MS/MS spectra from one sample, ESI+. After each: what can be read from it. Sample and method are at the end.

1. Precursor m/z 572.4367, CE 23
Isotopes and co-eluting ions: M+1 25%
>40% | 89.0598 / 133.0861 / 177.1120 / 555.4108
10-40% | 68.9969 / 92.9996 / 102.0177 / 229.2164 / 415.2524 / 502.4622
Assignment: The ion is C28H62NO10+. Class: Organooxygen compounds. It comes off at 17.0 min.
Fragment ions: m/z 68.9969 C3HO2+ | m/z 89.0598 C4H9O2+ | m/z 133.0861 C6H13O3+ | m/z 177.1120 C8H17O4+ | m/z 229.2164 C14H29O2+ | m/z 415.2524 C18H39O10+ (loss of C10H23N) | m/z 555.4108 C28H59O10+ (loss of NH3)

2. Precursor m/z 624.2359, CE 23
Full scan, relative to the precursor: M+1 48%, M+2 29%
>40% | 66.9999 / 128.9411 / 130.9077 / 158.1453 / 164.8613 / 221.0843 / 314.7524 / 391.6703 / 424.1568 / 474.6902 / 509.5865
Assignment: No annotation. It comes off at 17.0 min.

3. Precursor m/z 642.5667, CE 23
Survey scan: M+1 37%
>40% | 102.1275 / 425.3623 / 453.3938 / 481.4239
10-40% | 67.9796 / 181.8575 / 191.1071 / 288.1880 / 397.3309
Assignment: The ion is C38H76NO6+. Class: Glycerolipids. It comes off at 17.0 min.
Fragment ions: m/z 191.1071 C12H15O2+ | m/z 397.3309 C24H45O4+ | m/z 425.3623 C26H49O4+ | m/z 453.3938 C28H53O4+ (loss of C10H23NO2) | m/z 481.4239 C30H57O4+ (loss of C8H19NO2)

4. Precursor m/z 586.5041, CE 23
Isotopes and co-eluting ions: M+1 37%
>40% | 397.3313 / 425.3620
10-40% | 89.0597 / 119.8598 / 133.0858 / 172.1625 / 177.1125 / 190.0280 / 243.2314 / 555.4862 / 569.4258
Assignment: Ion formula probably C34H68NO6+. It comes off at 17.0 min.
Fragment ions: m/z 243.2314 C15H31O2+ | m/z 397.3313 C24H45O4+ (loss of C10H23NO2) | m/z 425.3620 C26H49O4+ (loss of C8H19NO2)

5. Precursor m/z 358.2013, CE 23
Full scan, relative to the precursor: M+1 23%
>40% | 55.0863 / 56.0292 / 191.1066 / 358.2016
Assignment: The ion is C21H28NO4+. It comes off at 17.0 min.
Fragment ions: m/z 191.1066 C12H15O2+ (loss of C9H13NO2) | m/z 358.2016 C21H28NO4+ precursor

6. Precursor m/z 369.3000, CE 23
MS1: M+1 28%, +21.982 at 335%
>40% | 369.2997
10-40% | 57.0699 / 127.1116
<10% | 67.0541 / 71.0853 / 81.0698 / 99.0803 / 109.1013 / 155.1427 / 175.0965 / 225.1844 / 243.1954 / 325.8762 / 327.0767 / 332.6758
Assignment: The ion is C22H41O4+. Class: Fatty Acyls. Possibly formed in the source. It comes off at 17.0 min.
Fragment ions: m/z 57.0699 C4H9+ | m/z 71.0853 C5H11+ | m/z 81.0698 C6H9+ | m/z 99.0803 C6H11O+ | m/z 109.1013 C8H13+ | m/z 127.1116 C8H15O+ | m/z 155.1427 C10H19O+ | m/z 369.2997 C22H41O4+ precursor

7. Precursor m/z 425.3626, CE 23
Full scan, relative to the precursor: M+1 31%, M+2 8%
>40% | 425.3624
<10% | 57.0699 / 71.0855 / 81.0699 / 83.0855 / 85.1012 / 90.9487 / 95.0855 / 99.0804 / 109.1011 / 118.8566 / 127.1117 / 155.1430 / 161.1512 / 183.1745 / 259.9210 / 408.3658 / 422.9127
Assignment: The ion is C26H49O4+. Possibly formed in the source. It comes off at 17.0 min.
Fragment ions: m/z 57.0699 C4H9+ | m/z 71.0855 C5H11+ | m/z 81.0699 C6H9+ | m/z 83.0855 C6H11+ | m/z 85.1012 C6H13+ | m/z 95.0855 C7H11+ | m/z 99.0804 C6H11O+ | m/z 109.1011 C8H13+ | m/z 127.1117 C8H15O+ | m/z 155.1430 C10H19O+ | m/z 183.1745 C12H23O+ | m/z 425.3624 C26H49O4+ precursor

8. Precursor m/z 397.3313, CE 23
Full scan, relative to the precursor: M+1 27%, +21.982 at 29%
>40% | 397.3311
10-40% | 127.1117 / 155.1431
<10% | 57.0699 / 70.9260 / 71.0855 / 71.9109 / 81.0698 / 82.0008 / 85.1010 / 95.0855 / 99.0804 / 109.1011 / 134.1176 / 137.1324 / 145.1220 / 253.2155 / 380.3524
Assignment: The ion is C24H45O4+. Class: Fatty Acyls. Possibly formed in the source. It comes off at 17.1 min.
Fragment ions: m/z 57.0699 C4H9+ | m/z 71.0855 C5H11+ | m/z 81.0698 C6H9+ | m/z 85.1010 C6H13+ | m/z 95.0855 C7H11+ | m/z 99.0804 C6H11O+ | m/z 109.1011 C8H13+ | m/z 127.1117 C8H15O+ | m/z 137.1324 C10H17+ | m/z 145.1220 C8H17O2+ | m/z 155.1431 C10H19O+ | m/z 253.2155 C16H29O2+ (loss of C8H16O2) | m/z 397.3311 C24H45O4+ precursor

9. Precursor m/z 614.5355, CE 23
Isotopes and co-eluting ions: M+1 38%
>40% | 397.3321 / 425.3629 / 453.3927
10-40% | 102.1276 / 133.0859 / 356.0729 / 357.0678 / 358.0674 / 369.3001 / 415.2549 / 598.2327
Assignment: The ion is C36H72NO6+. Class: Glycerolipids. It comes off at 17.1 min.
Fragment ions: m/z 369.3001 C22H41O4+ | m/z 397.3321 C24H45O4+ | m/z 425.3629 C26H49O4+ (loss of C10H23NO2) | m/z 453.3927 C28H53O4+ (loss of C8H19NO2)

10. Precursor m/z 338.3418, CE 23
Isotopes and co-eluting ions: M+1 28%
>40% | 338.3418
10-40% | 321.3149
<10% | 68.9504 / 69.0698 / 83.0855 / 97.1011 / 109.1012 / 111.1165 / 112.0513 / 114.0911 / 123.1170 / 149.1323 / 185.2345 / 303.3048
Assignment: [M+H]+ of C22H43NO. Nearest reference: FA 22:1 amide; the fit is partial. The chain is known only by its carbons and double bonds. Belongs to fatty acid amide. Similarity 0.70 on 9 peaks. It comes off at 17.1 min.
Fragment ions: m/z 69.0698 C5H9+ | m/z 83.0855 C6H11+ | m/z 97.1011 C7H13+ | m/z 109.1012 C8H13+ | m/z 111.1165 C8H15+ | m/z 114.0911 C6H12NO+ | m/z 149.1323 C11H17+ (loss of C11H27NO) | m/z 303.3048 C22H39+ (loss of H2O + NH3) | m/z 321.3149 C22H41O+ (loss of NH3) | m/z 338.3418 C22H44NO+ precursor

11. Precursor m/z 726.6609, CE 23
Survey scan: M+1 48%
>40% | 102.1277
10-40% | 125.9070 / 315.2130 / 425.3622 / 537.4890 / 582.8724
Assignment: The ion is C44H88NO6+. Class: Glycerolipids. It comes off at 17.1 min.
Fragment ions: m/z 425.3622 C26H49O4+ | m/z 537.4890 C34H65O4+ (loss of C10H23NO2)

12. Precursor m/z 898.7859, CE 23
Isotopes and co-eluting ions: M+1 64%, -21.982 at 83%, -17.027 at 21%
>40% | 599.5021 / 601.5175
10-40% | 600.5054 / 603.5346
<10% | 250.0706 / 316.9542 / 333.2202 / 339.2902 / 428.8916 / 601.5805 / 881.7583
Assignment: Lipid: TG 54:5 (C57H100O6, [M+NH4]+). Only the total of carbons and double bonds is known. It comes off at 17.1 min.
Fragment ions: m/z 250.0706 C12H12NO5+ | m/z 333.2202 C24H29O+ | m/z 339.2902 C21H39O3+ | m/z 599.5021 C39H67O4+ | m/z 601.5175 C39H69O4+ | m/z 603.5346 C39H71O4+ | m/z 881.7583 C57H101O6+ (loss of NH3)

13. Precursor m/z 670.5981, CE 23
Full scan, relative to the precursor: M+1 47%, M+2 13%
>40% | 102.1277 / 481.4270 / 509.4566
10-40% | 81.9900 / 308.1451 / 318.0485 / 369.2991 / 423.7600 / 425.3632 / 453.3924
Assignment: The ion is C40H80NO6+. Class: Glycerolipids. It comes off at 17.1 min.
Fragment ions: m/z 369.2991 C22H41O4+ | m/z 425.3632 C26H49O4+ | m/z 453.3924 C28H53O4+ | m/z 509.4566 C32H61O4+ (loss of C8H19NO2)

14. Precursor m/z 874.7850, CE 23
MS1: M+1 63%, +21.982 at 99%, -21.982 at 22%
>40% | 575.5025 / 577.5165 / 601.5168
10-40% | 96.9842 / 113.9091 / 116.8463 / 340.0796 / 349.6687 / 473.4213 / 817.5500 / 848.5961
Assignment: [M+NH4]+ of TG 52:3, C55H100O6 (rule-based lipid annotation). It comes off at 17.1 min.
Fragment ions: m/z 473.4213 C31H55NO2+• | m/z 575.5025 C37H67O4+

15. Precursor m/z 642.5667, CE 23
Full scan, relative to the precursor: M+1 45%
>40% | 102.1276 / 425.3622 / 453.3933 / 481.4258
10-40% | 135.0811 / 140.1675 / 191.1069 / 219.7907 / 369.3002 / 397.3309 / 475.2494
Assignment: The ion is C38H76NO6+. Class: Glycerolipids. It comes off at 17.2 min.
Fragment ions: m/z 135.0811 C9H11O+ | m/z 191.1069 C12H15O2+ | m/z 369.3002 C22H41O4+ | m/z 397.3309 C24H45O4+ | m/z 425.3622 C26H49O4+ | m/z 453.3933 C28H53O4+ (loss of C10H23NO2) | m/z 481.4258 C30H57O4+ (loss of C8H19NO2)

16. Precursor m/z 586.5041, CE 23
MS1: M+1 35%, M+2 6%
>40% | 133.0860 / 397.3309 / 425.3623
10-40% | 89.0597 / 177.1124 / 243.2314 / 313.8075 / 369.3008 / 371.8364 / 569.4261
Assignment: Ion formula probably C34H68NO6+. It comes off at 17.2 min.
Fragment ions: m/z 243.2314 C15H31O2+ | m/z 369.3008 C22H41O4+ | m/z 397.3309 C24H45O4+ (loss of C10H23NO2) | m/z 425.3623 C26H49O4+ (loss of C8H19NO2)

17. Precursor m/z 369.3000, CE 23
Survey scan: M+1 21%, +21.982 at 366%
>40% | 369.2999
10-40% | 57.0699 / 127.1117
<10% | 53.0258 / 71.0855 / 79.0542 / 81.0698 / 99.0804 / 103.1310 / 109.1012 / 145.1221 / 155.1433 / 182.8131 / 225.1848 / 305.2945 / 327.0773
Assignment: The ion is C22H41O4+. Class: Fatty Acyls. Possibly formed in the source. It comes off at 17.2 min.
Fragment ions: m/z 57.0699 C4H9+ | m/z 71.0855 C5H11+ | m/z 79.0542 C6H7+ | m/z 81.0698 C6H9+ | m/z 99.0804 C6H11O+ | m/z 109.1012 C8H13+ | m/z 127.1117 C8H15O+ | m/z 145.1221 C8H17O2+ | m/z 155.1433 C10H19O+ | m/z 369.2999 C22H41O4+ precursor

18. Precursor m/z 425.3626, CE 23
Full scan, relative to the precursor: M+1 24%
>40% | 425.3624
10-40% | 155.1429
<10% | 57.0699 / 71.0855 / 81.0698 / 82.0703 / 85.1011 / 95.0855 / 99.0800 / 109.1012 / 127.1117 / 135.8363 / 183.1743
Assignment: The ion is C26H49O4+. Possibly formed in the source. It comes off at 17.2 min.
Fragment ions: m/z 57.0699 C4H9+ | m/z 71.0855 C5H11+ | m/z 81.0698 C6H9+ | m/z 85.1011 C6H13+ | m/z 95.0855 C7H11+ | m/z 99.0800 C6H11O+ | m/z 109.1012 C8H13+ | m/z 127.1117 C8H15O+ | m/z 155.1429 C10H19O+ | m/z 183.1743 C12H23O+ | m/z 425.3624 C26H49O4+ precursor

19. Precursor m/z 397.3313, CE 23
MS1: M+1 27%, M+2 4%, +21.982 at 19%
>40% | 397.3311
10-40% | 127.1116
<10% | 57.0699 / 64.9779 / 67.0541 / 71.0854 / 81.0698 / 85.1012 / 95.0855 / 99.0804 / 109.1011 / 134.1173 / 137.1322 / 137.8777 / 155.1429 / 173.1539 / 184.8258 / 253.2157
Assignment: The ion is C24H45O4+. Class: Fatty Acyls. Possibly formed in the source. It comes off at 17.2 min.
Fragment ions: m/z 57.0699 C4H9+ | m/z 67.0541 C5H7+ | m/z 71.0854 C5H11+ | m/z 81.0698 C6H9+ | m/z 85.1012 C6H13+ | m/z 95.0855 C7H11+ | m/z 99.0804 C6H11O+ | m/z 109.1011 C8H13+ | m/z 127.1116 C8H15O+ | m/z 137.1322 C10H17+ | m/z 155.1429 C10H19O+ | m/z 173.1539 C10H21O2+ | m/z 253.2157 C16H29O2+ (loss of C8H16O2) | m/z 397.3311 C24H45O4+ precursor

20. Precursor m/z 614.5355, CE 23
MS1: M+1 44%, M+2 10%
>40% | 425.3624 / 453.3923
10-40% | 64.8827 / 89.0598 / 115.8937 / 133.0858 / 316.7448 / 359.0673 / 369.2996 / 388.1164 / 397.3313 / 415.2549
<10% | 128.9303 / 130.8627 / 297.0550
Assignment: C36H72NO6+; most likely C36H68O6 as [M+NH4]+. No structure assigned. Class: Glycerolipids. It comes off at 17.3 min.
Fragment ions: m/z 369.2996 C22H41O4+ | m/z 397.3313 C24H45O4+ | m/z 425.3624 C26H49O4+ (loss of C10H23NO2) | m/z 453.3923 C28H53O4+ (loss of C8H19NO2)

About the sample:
Organism: Homo sapiens
Acquired on: Thermo Orbitrap Exploris 240
Run details: time: 72 hours post infection; strain: HFF-hTERT fibroblasts; material: cultured fibroblast cells; treatment: HCMV infection (TB40/E-GFP); sample source: Primary human fibroblast cells (HFF)
Data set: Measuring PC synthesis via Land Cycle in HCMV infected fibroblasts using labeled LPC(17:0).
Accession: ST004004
